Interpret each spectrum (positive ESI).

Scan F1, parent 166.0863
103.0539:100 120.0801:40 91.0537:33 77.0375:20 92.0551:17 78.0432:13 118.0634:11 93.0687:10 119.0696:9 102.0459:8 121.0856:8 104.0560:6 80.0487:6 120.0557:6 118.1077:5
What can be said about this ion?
Likely formula C9H11NO2 ([M+H]+, ion C9H12NO2+). (p = 0.99). tR 0.6 min.
Ranked candidates for C9H11NO2 [M+H]+: Phenylalanine, NC(Cc1ccccc1)C(=O)O, p=34%; other, p=66%
Peak assignments: 77.0375: C6H5+ loss of C3H7NO2; 80.0487: C5H6N+ loss of C4H6O2; 91.0537: C7H7+ loss of C2H5NO2; 103.0539: C8H7+ loss of CH5NO2; 120.0801: C8H10N+ loss of CH2O2

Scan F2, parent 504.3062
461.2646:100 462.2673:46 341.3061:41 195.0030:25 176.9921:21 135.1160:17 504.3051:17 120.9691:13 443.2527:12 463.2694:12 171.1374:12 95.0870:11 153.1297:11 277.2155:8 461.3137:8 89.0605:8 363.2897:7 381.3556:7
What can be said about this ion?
The ion is C23H48NNaO7P+. (p = 0.99). tR 7.5 min.
Peak assignments: 89.0605: C4H9O2+; 120.9691: C2H2O4P+; 135.1160: C10H15+; 171.1374: C10H19O2+; 176.9921: C3H7NaO5P+; 195.0030: C3H9NaO6P+; 277.2155: C18H29O2+; 341.3061: C21H41O3+; 443.2527: C21H41NaO6P+ loss of C2H7NO; 461.2646: C21H43NaO7P+ loss of C2H5N; 504.3051: C23H48NNaO7P+ (precursor)

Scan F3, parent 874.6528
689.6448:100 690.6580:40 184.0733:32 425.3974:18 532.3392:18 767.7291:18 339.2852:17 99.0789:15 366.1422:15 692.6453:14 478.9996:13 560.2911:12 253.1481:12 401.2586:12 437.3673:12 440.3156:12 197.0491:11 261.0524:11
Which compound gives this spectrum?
Fragments are those of a phosphatidylserine. Mass fits PS 42:1, C48H92NO10P, as [M+H]+. tR 8.1 min.
Peak assignments: 261.0524: C10H14O6P+; 425.3974: C27H53O3+; 437.3673: C30H47NO+•; 532.3392: C27H51NO7P+; 689.6448: C45H85O4+

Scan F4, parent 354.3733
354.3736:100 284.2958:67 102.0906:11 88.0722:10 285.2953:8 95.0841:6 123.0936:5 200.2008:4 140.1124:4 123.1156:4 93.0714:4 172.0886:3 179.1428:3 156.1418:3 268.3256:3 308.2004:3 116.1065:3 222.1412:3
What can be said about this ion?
Likely formula C23H47NO ([M+H]+, ion C23H48NO+). (p = 0.97). tR 10.5 min.
Peak assignments: 102.0906: C5H12NO+; 116.1065: C6H14NO+; 123.1156: C9H15+; 200.2008: C12H26NO+; 284.2958: C18H38NO+ loss of C5H10; 354.3736: C23H48NO+ (precursor)

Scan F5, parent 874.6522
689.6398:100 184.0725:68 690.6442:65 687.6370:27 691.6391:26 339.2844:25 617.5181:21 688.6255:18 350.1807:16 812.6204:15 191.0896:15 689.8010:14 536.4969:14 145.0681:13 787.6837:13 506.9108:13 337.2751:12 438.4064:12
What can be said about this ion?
PS 42:1, C48H92NO10P, [M+H]+; phosphatidylserine by its class-specific fragments. tR 13.3 min.
Peak assignments: 337.2751: C21H37O3+; 688.6255: C44H82NO4+

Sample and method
Study organism: Pseudomonas aeruginosa group
Acquired on: maXis
Study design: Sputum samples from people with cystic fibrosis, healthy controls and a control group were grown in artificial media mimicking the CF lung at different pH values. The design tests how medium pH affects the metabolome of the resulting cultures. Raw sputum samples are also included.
Run details: material: sputum culture in artificial CF medium; health: cystic fibrosis; setting: pH 5
Project: WinCF pH Experiments
